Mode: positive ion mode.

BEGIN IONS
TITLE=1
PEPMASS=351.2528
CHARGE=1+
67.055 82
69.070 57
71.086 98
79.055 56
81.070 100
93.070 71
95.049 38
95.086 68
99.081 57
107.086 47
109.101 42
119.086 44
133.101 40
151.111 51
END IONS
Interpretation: Formula C21H34O4, ion [M+H]+. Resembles 10-Gingerol (CCCCCCCCCC(O)CC(=O)CCc1ccc(O)c(OC)c1) but not peak for peak; possibly an isomer. Chain, branch and double-bond positions are not determined. Class: Phenols. Eluted at 333 s.

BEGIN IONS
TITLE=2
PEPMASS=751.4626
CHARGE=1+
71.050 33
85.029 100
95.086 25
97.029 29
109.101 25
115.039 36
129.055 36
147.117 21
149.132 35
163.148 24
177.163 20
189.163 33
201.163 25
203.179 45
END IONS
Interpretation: Formula C41H66O12, ion [M+H]+. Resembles alpha-Hederin (CC1OC(OC2C(OC3CCC4(C)C(CCC5(C)C4CC=C4C6CC(C)(C)CCC6(C(=O)O)CCC45C)C3(C)CO)OCC(O)C2O)C(O)C(O)C1O) but not peak for peak; possibly an isomer. Compound class: Prenol lipids. Eluted at 279 s.

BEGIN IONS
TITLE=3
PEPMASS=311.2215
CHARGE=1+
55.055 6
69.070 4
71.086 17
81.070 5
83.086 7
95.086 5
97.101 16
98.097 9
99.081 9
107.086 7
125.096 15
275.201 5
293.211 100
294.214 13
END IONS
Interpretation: Fragments: 293.211 C18H29O3+, 97.101 C7H13+. Tentative: FA 18:3;O2 (C18H30O4, [M+H]+). The places of the oxygens and of any double bond are not determined. Class: fatty acid. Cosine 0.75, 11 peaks. Eluted at 323 s.

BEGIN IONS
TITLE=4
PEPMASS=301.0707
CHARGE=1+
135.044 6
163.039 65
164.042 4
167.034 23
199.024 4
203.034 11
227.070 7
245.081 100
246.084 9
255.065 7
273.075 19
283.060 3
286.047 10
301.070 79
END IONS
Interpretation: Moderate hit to Santal, O=c1c(-c2ccc(O)c(O)c2)coc2cc(OC)cc(O)c12; C16H12O6 as [M+H]+. The formula is firmer than the structure. Class: Phenylpropanoids and polyketides / Isoflavonoids. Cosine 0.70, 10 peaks. Eluted at 233 s.

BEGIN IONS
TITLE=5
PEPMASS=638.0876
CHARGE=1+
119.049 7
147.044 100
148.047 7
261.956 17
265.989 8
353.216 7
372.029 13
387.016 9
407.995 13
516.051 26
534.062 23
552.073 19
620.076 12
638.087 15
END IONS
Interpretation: Unassigned. Eluted at 248 s.

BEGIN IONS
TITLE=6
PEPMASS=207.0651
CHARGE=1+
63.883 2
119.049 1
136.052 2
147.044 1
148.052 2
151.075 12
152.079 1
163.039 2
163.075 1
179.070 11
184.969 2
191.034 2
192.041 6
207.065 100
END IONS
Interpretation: Main product ions: 179.070 C10H11O3+, 151.075 C9H11O2+. [M+H]+ of Scoparone (C11H10O4); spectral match. COc1cc2ccc(=O)oc2cc1OC. Compound class: Phenylpropanoids and polyketides > Coumarins and derivatives. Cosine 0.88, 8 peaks. Eluted at 156 s.

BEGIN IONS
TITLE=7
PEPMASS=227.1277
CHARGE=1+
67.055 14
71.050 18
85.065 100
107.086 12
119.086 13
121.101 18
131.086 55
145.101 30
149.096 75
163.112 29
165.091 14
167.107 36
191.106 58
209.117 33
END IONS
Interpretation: Level 3: C12H18O4 | [M+H]+ | 12-hydroxyjasmonic acid or isomer | O=C1CCC(CC(=O)O)C1CC=CCCO. Class: Lipids and lipid-like molecules > Fatty Acyls. Eluted at 109 s.

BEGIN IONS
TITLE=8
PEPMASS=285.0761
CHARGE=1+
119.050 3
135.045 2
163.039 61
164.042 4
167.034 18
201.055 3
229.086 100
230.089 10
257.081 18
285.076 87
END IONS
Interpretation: Level 3: C16H12O5 | [M+H]+ | Prunetin or isomer | COc1cc(O)c2c(=O)c(-c3ccc(O)cc3)coc2c1. Class: Isoflavonoids. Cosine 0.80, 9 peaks. Eluted at 268 s.

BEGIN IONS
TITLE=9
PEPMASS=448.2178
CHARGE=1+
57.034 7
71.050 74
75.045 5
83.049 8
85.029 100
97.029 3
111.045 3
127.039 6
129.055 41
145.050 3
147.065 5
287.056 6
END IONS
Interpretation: 2-Phenylethyl D-rutinoside, C20H30O10, [M+NH4]+, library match (level 2). SMILES CC1OC(OCC2OC(OCCc3ccccc3)C(O)C(O)C2O)C(O)C(O)C1O A positional isomer or stereoisomer could give the same spectrum. Belongs to Organooxygen compounds. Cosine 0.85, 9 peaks. Eluted at 117 s.

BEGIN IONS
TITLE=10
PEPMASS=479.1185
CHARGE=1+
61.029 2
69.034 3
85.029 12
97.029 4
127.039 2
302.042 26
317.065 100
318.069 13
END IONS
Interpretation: Neutral losses: C6H10O5 (an anhydrohexose) to 317.065. [M+H]+ of Isorhamnetin-3-O-glucoside (C22H22O12); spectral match. COc1cc(-c2oc3cc(O)cc(O)c3c(=O)c2OC2OC(CO)C(O)C(O)C2O)ccc1O A positional isomer or stereoisomer could give the same spectrum. Compound class: Phenylpropanoids and polyketides > Flavonoids. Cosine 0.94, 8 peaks. Eluted at 130 s.

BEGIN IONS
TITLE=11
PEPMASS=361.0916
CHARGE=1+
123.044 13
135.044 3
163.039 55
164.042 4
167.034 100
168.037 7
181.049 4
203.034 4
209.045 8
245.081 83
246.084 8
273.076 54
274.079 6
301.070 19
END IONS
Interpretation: Assigned ions: 273.076 C15H13O5+, 245.081 C14H13O4+, 167.034 C8H7O4+, 163.039 C9H7O3+. Level 2: 3-O-acetylpadmatin | C18H16O8 | [M+H]+ | COc1cc(O)c2c(c1)OC(c1ccc(O)c(O)c1)C(OC(C)=O)C2=O Stereochemistry is not determined. (Phenylpropanoids and polyketides > Flavonoids). Eluted at 232 s.

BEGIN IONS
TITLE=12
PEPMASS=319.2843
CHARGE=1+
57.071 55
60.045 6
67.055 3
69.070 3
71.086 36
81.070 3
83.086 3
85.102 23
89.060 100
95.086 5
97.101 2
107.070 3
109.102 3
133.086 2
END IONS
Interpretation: Assigned ions: 85.102 C6H13+, 71.086 C5H11+, 57.071 C4H9+. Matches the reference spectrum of Triethylene Glycol Monododecyl Ether. Formula C18H38O4, ion [M+H]+, structure CCCCCCCCCCCCOCCOCCOCCO. Chain, branch and double-bond positions are not determined. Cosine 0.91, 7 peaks. Eluted at 408 s.

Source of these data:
Organism: Euphorbiaceae
Mass spectrometer: Q-Exactive Plus
Preparation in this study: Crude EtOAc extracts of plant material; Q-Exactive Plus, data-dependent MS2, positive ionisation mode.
Setting: New Caledonia
Material: plant crude extract
Method: Q-Exactive Plus, ddMS2, positive mode
Extract: ethyl acetate
Data set: New Caledonian Euphorbiaceae part1
Accession: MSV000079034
